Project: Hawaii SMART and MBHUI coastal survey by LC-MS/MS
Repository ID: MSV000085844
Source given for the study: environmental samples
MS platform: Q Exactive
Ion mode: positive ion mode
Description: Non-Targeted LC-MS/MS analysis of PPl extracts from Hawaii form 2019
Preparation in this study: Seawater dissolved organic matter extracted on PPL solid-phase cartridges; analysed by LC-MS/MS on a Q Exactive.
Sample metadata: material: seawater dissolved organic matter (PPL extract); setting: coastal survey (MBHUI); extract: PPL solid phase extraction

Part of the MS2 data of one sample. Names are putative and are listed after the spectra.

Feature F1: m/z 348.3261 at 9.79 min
strong (>30%): 91.055 [C7H7+] 348.327 [C23H42NO+ precursor]
medium (5-30%): 83.086 [C6H11+] 95.086 [C7H11+] 97.102 [C7H13+] 117.070 [C9H9+] 119.086 [C9H11+] 136.112 [C9H14N+] 211.206 [C14H27O+] 240.269 [C16H34N+] 256.264 [C16H34NO+]
weak (<5%): 109.102 [C8H13+] 219.174 [C15H23O+] 331.191
Feature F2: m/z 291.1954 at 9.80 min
strong (>30%): 81.071 [C6H9+] 95.086 [C7H11+] 107.086 [C8H11+] 109.102 [C8H13+] 133.065 [C9H9O+] 133.101 191.143 273.185 [C18H25O2+] 291.198 [C18H27O3+ precursor]
medium (5-30%): 93.070 [C7H9+] 119.086 [C9H11+] 121.101 145.101 159.117 [C12H15+]
Feature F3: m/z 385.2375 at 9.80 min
strong (>30%): 107.086 [C8H11+] 109.102 [C8H13+] 129.091 [C7H13O2+] 133.065 [C9H9O+] 171.080 [C12H11O+] 213.128 [C15H17O+] 367.228 [C24H31O3+] 385.239 [C24H33O4+ precursor]
medium (5-30%): 83.086 [C6H11+] 95.086 [C7H11+] 119.086 [C9H11+] 121.101 133.101 239.143 [C17H19O+]
Feature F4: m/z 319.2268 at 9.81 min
strong (>30%): 81.071 [C6H9+] 93.070 [C7H9+] 95.086 [C7H11+] 105.070 [C8H9+] 107.086 [C8H11+] 109.102 [C8H13+] 119.086 [C9H11+] 121.102 133.101 159.117 [C12H15+] 261.185 [C17H25O2+] 301.180 301.217 [C20H29O2+] 319.227 [C20H31O3+ precursor]
Feature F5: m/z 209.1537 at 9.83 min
strong (>30%): 209.153 [C13H21O2+ precursor]
medium (5-30%): 93.070 [C7H9+] 95.086 [C7H11+] 107.086 [C8H11+] 109.102 [C8H13+] 111.117 [C8H15+] 121.101 135.117 [C10H15+] 149.133 [C11H17+] 191.143 [C13H19O+]
weak (<5%): 81.071 [C6H9+] 149.096 [C10H13O+] 153.091 [C9H13O2+] 163.148 [C12H19+]
Feature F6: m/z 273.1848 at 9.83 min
strong (>30%): 133.101 213.128 [C15H17O+] 255.174 [C18H23O+] 273.185 [C18H25O2+ precursor]
medium (5-30%): 119.086 [C9H11+] 135.080 [C9H11O+] 145.101 156.175 157.101 [C12H13+] 157.178 159.117 [C12H15+] 171.117 [C13H15+] 185.133 [C14H17+] 255.138
Feature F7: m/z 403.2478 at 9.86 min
strong (>30%): 81.070 [C6H9+] 95.086 [C7H11+] 99.045 105.070 [C8H9+] 107.086 [C8H11+] 109.102 [C8H13+] 119.086 [C9H11+] 121.101 133.101 135.081 [C9H11O+] 191.107 213.128 [C15H17O+] 385.237 [C24H33O4+] 403.250 [C24H35O5+ precursor]
Feature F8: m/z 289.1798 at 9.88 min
strong (>30%): 85.065 [C5H9O+] 95.086 [C7H11+] 107.086 [C8H11+] 109.102 [C8H13+] 159.117 [C12H15+] 187.112 [C13H15O+] 231.138 [C15H19O2+] 271.169 [C18H23O2+] 271.205 289.179 [C18H25O3+ precursor]
medium (5-30%): 119.086 [C9H11+] 121.101 145.101 243.174 [C17H23O+]
Feature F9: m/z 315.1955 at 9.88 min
strong (>30%): 81.070 [C6H9+] 95.086 [C7H11+] 133.101 149.060 [C9H9O2+] 297.185 [C20H25O2+] 315.195 [C20H27O3+ precursor]
medium (5-30%): 93.070 [C7H9+] 107.086 [C8H11+] 109.102 [C8H13+] 111.044 [C6H7O2+] 119.086 [C9H11+] 121.101 135.081 [C9H11O+] 269.190 [C19H25O+]
Feature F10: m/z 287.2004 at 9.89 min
strong (>30%): 255.215 269.154 269.190 [C19H25O+] 287.201 [C19H27O2+ precursor]
medium (5-30%): 81.071 [C6H9+] 95.086 [C7H11+] 109.102 [C8H13+] 119.086 [C9H11+] 145.101 157.101 [C12H13+] 171.117 [C13H15+] 185.096 [C13H13O+] 213.128 [C15H17O+] 227.143 [C16H19O+]
Feature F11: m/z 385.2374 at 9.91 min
strong (>30%): 95.086 [C7H11+] 107.086 [C8H11+] 109.102 [C8H13+] 129.091 [C7H13O2+] 171.080 [C12H11O+] 213.128 [C15H17O+] 239.143 [C17H19O+] 367.227 [C24H31O3+] 385.237 [C24H33O4+ precursor]
medium (5-30%): 81.071 [C6H9+] 93.070 [C7H9+] 105.070 [C8H9+] 119.086 [C9H11+] 133.101
Feature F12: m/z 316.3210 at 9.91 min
strong (>30%): 316.323 [C19H42NO2+ precursor]
medium (5-30%): 88.076 106.087
weak (<5%): 81.071 [C6H9+] 85.102 [C6H13+] 95.086 [C7H11+] 102.092 107.086 [C8H11+] 133.102 135.117 [C10H15+] 169.104 215.110 267.195 298.189
Feature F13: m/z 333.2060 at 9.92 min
strong (>30%): 81.071 [C6H9+] 95.086 [C7H11+] 107.086 [C8H11+] 109.102 [C8H13+] 119.086 [C9H11+] 121.102 123.080 [C8H11O+] 133.101 145.101 159.117 [C12H15+] 287.201 [C19H27O2+] 297.186 [C20H25O2+] 315.196 [C20H27O3+] 333.205 [C20H29O4+ precursor]
Feature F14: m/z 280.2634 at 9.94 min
strong (>30%): 81.071 [C6H9+] 83.086 [C6H11+] 95.086 [C7H11+] 97.102 [C7H13+] 109.102 [C8H13+] 121.101 123.117 [C9H15+] 133.101 245.226 [C18H29+] 263.237 [C18H31O+] 280.264 [C18H34NO+ precursor]
medium (5-30%): 107.086 [C8H11+] 119.086 [C9H11+] 147.117 [C11H15+]
Feature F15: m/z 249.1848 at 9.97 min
strong (>30%): 213.164 [C16H21+] 249.185 [C16H25O2+ precursor]
medium (5-30%): 95.086 [C7H11+] 107.086 [C8H11+] 109.102 [C8H13+] 119.086 [C9H11+] 121.101 133.101 147.117 [C11H15+] 163.148 [C12H19+] 173.132 [C13H17+] 189.164 [C14H21+] 203.179 [C15H23+] 231.174 [C16H23O+]
Feature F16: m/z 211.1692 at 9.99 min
strong (>30%): 95.086 [C7H11+] 109.102 [C8H13+] 123.081 [C8H11O+] 165.164 [C12H21+] 211.169 [C13H23O2+ precursor]
medium (5-30%): 81.070 [C6H9+] 83.086 [C6H11+] 85.102 [C6H13+] 97.102 [C7H13+] 109.065 [C7H9O+] 123.117 [C9H15+] 127.076 [C7H11O2+] 137.096 [C9H13O+] 141.091 [C8H13O2+]
Feature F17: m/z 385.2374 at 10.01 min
strong (>30%): 81.071 [C6H9+] 93.070 [C7H9+] 95.086 [C7H11+] 107.086 [C8H11+] 109.102 [C8H13+] 119.086 [C9H11+] 121.102 129.091 [C7H13O2+] 133.065 [C9H9O+] 145.101 171.080 [C12H11O+] 213.127 [C15H17O+] 367.227 [C24H31O3+] 385.237 [C24H33O4+ precursor]
Feature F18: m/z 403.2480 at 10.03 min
strong (>30%): 81.071 [C6H9+] 93.070 [C7H9+] 95.086 [C7H11+] 105.070 [C8H9+] 107.086 [C8H11+] 109.102 [C8H13+] 119.086 [C9H11+] 121.102 131.086 [C10H11+] 133.101 145.101 147.117 [C11H15+] 385.237 403.246 [C24H35O5+ precursor]
Feature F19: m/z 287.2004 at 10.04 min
strong (>30%): 269.190 [C19H25O+] 287.201 [C19H27O2+ precursor]
medium (5-30%): 81.071 [C6H9+] 95.086 [C7H11+] 107.086 [C8H11+] 109.102 [C8H13+] 119.086 [C9H11+] 145.101 157.101 [C12H13+] 171.117 [C13H15+] 185.132 [C14H17+] 213.127 [C15H17O+] 227.143 [C16H19O+] 269.154
Feature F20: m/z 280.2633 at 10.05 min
strong (>30%): 81.070 [C6H9+] 83.086 [C6H11+] 95.086 [C7H11+] 97.102 [C7H13+] 109.102 [C8H13+] 123.117 [C9H15+] 133.101 245.226 [C18H29+] 263.237 [C18H31O+] 280.263 [C18H34NO+ precursor]
medium (5-30%): 93.070 [C7H9+] 119.086 [C9H11+] 121.101 147.117 [C11H15+]

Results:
F1 (348.3261): Ion formula C23H42NO+; adduct and structure open. Likely class: Benzene and substituted derivatives.
F2 (291.1954): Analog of parthenolide (C=C1C(=O)OC2C1CCC(C)=CCCC1(C)OC21); mass difference +42.0470, +C3H6. Likely C18H26O3, observed as [M+H]+. The scaffold is a hypothesis.
F3 (385.2375): Ion formula C24H33O4+; adduct and structure open.
F4 (319.2268): Ion formula C20H31O3+; adduct and structure open. (p = 1.00)
F5 (209.1537): Ion formula C13H21O2+; adduct and structure open.
F6 (273.1848): Ion formula C18H25O2+; adduct and structure open.
F7 (403.2478): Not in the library, but it fragments like Bufalin (CC12CCC(O)CC1CCC1C2CCC2(C)C(c3ccc(=O)oc3)CCC12O) offset by +15.9949 = +O. That gives C24H34O5 ([M+H]+). Treat the relationship as a lead only.
F8 (289.1798): Ion formula C18H25O3+; adduct and structure open.
F9 (315.1955): Ion formula C20H27O3+; adduct and structure open.
F10 (287.2004): Ion formula C19H27O2+; adduct and structure open. (p = 0.98)
F11 (385.2374): Ion formula C24H33O4+; adduct and structure open.
F12 (316.3210): Ion formula C19H42NO2+; adduct and structure open. Likely class: Fatty Acyls.
F13 (333.2060): Level 3: related to the [M+H-2H2O]+ ion of a known compound, CC1CCC2(CO)C(C(=O)O)=CCCC2C1(C)CCC(CO)CCO, with +O -H2 (+13.9793 Da). Ion formula C20H29O4+. The formula is firmer than the structure.
F14 (280.2634): Ion formula C18H34NO+; adduct and structure open. Likely class: Fatty Acyls.
F15 (249.1848): Ion formula C16H25O2+; adduct and structure open. (p = 1.00)
F16 (211.1692): Ion C13H23O2+, likely [M+H]+ of C13H22O2; structure open. (p = 0.99)
F17 (385.2374): Ion formula C24H33O4+; adduct and structure open.
F18 (403.2480): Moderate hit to Gamabufotalin, C12C(O)CC3(C)C(c4ccc(=O)oc4)CCC3(O)C1CCC1CC(O)CCC12C; C24H34O5 as [M+H]+. The formula is firmer than the structure.
F19 (287.2004): Ion formula C19H27O2+; adduct and structure open. (p = 1.00)
F20 (280.2633): Ion formula C18H34NO+; adduct and structure open. Likely class: Fatty Acyls. (p = 0.99)
